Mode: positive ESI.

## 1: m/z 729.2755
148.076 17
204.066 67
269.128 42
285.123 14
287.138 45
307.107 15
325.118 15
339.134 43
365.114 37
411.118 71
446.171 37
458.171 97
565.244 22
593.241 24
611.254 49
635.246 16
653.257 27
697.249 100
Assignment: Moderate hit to Sao-PxB, c1(C)c(C=C2NC(=O)C(C=C)=C2C)[nH]c(C2c3[nH]c(Cc4[nH]c(C=O)c(C)c4CCOC(=O)CC(=O)O)c(C)c3C(=O)C2C(=O)OC)c1CCC(=O)O; C38H40N4O11 as [M+H]+. The formula is firmer than the structure. RT = 6.8 min.
Assigned peaks: 697.249: C37H37N4O10+ (CH4O lost); 458.171: C26H24N3O5+; 446.171: C25H24N3O5+; 411.118: C21H19N2O7+; 365.114: C20H17N2O5+; 339.134: C19H19N2O4+; 325.118: C18H17N2O4+; 307.107: C18H15N2O3+; 287.138: C16H19N2O3+; 285.123: C16H17N2O3+; 269.128: C16H17N2O2+; 204.066: C11H10NO3+; 148.076: C9H10NO+

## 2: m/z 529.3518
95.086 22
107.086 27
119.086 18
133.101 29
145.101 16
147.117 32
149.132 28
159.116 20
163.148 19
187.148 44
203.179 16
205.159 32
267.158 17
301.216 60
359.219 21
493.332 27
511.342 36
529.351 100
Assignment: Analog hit: Asiatic Acid | CC1CCC2(C(=O)O)CCC3(C)C(=CCC4C5(C)CC(O)C(O)C(C)(CO)C5CCC43C)C2C1C | [M+H-H2O]+ | delta +58.0055 | +C2H2O2. (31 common, 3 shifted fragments) Ion formula C32H49O6+. The scaffold is a hypothesis. RT = 6.8 min.
Assigned peaks: 529.351: precursor; 511.342: C32H47O5+ (H2O lost); 493.332: C32H45O4+ (2 H2O lost); 205.159: C14H21O+; 203.179: C15H23+; 187.148: C14H19+; 163.148: C12H19+; 159.116: C12H15+; 149.132: C11H17+; 147.117: C11H15+; 145.101: C11H13+; 133.101: C10H13+; 119.086: C9H11+; 107.086: C8H11+; 95.086: C7H11+

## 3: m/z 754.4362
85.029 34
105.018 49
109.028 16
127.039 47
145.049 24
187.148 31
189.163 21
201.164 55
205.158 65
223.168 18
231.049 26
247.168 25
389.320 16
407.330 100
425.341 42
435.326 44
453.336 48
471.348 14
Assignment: Ion C39H64NO13+, likely [M+NH4]+ of C39H60O13; structure open. Class: Prenol lipids. RT = 6.8 min.
Assigned peaks: 471.348: C30H47O4+; 453.336: C30H45O3+; 435.326: C30H43O2+; 425.341: C29H45O2+; 407.330: C29H43O+; 389.320: C29H41+; 247.168: C16H23O2+; 231.049: C9H11O7+; 223.168: C14H23O2+; 205.158: C14H21O+; 201.164: C15H21+; 189.163: C14H21+; 187.148: C14H19+; 145.049: C6H9O4+; 127.039: C6H7O3+; 109.028: C6H5O2+; 105.018: C3H5O4+; 85.029: C4H5O2+

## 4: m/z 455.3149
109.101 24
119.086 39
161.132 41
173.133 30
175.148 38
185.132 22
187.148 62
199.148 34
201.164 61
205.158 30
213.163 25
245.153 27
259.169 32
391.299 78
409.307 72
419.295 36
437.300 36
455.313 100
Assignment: The ion is C29H43O4+. RT = 7.0 min.
Assigned peaks: 455.313: precursor; 419.295: C29H39O2+ (2 H2O lost); 391.299: C28H39O+ (CH2O2 + H2O lost); 259.169: C17H23O2+; 245.153: C16H21O2+; 213.163: C16H21+; 205.158: C14H21O+; 201.164: C15H21+; 199.148: C15H19+; 187.148: C14H19+; 185.132: C14H17+; 175.148: C13H19+; 173.133: C13H17+; 161.132: C12H17+; 119.086: C9H11+; 109.101: C8H13+

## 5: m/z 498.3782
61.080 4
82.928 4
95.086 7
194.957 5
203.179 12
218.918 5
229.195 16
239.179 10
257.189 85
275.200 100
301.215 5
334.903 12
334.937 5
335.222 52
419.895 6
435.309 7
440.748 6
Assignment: Not annotated. RT = 7.1 min

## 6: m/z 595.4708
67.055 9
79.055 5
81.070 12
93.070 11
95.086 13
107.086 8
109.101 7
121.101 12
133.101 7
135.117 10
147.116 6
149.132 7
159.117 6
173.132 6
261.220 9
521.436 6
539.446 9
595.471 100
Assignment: The ion is C39H63O4+. Class: Glycerolipids. RT = 7.5 min.
Assigned peaks: 595.471: precursor; 539.446: C36H59O3+ (C3H4O lost); 521.436: C36H57O2+ (C3H6O2 lost); 261.220: C18H29O+; 173.132: C13H17+; 159.117: C12H15+; 149.132: C11H17+; 147.116: C11H15+; 135.117: C10H15+; 133.101: C10H13+; 121.101: C9H13+; 109.101: C8H13+; 107.086: C8H11+; 95.086: C7H11+; 93.070: C7H9+; 81.070: C6H9+; 79.055: C6H7+; 67.055: C5H7+

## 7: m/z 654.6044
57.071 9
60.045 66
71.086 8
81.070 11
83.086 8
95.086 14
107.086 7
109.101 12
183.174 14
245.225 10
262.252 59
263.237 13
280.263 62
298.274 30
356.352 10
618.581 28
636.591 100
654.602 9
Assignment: Ion C40H80NO5+, likely [M+H]+ of C40H79NO5; structure open. RT = 8.1 min.
Assigned peaks: 654.602: precursor; 636.591: C40H78NO4+ (H2O lost); 618.581: C40H76NO3+ (2 H2O lost); 356.352: C22H46NO2+; 298.274: C18H36NO2+; 280.263: C18H34NO+; 263.237: C18H31O+; 262.252: C18H32N+; 245.225: C18H29+; 183.174: C12H23O+; 109.101: C8H13+; 107.086: C8H11+; 95.086: C7H11+; 83.086: C6H11+; 81.070: C6H9+; 71.086: C5H11+; 60.045: C2H6NO+; 57.071: C4H9+

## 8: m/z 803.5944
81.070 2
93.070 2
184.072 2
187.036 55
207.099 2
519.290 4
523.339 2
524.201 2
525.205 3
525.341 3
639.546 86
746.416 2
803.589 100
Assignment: Not annotated. RT = 8.3 min

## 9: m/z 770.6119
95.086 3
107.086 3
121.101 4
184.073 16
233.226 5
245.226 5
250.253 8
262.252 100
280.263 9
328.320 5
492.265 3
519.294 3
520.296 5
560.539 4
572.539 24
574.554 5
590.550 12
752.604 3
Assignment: Lipid HexCer 38:2;O3 (C44H83NO9, [M+H]+); chains and positions are not fixed. RT = 8.4 min.
Assigned peaks: 590.550: C38H72NO3+; 574.554: C38H72NO2+; 572.539: C38H70NO2+; 328.320: C20H42NO2+; 280.263: C18H34NO+; 262.252: C18H32N+; 250.253: C17H32N+; 245.226: C18H29+; 233.226: C17H29+; 184.073: C9H12O4+•

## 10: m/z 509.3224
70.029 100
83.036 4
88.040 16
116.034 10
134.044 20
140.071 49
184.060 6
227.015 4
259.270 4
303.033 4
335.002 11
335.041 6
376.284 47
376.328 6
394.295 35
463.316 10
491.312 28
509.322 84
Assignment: Ion C27H45N2O7+, likely [M+H]+ of C27H44N2O7; structure open. RT = 8.5 min.
Assigned peaks: 509.322: precursor; 491.312: C27H43N2O6+ (H2O lost); 463.316: C26H43N2O5+ (CH2O2 lost); 394.295: C23H40NO4+; 376.284: C23H38NO3+; 184.060: C8H10NO4+; 140.071: C7H10NO2+; 134.044: C4H8NO4+; 116.034: C4H6NO3+; 88.040: C3H6NO2+; 70.029: C3H4NO+

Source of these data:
Organism or sample type: Thymus praecox
Acquired on: Orbitrap Fusion
Study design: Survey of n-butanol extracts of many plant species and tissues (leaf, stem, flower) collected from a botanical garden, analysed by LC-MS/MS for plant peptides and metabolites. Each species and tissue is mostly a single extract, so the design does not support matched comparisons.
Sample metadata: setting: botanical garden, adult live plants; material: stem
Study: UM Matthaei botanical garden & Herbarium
Tags: Plant peptides
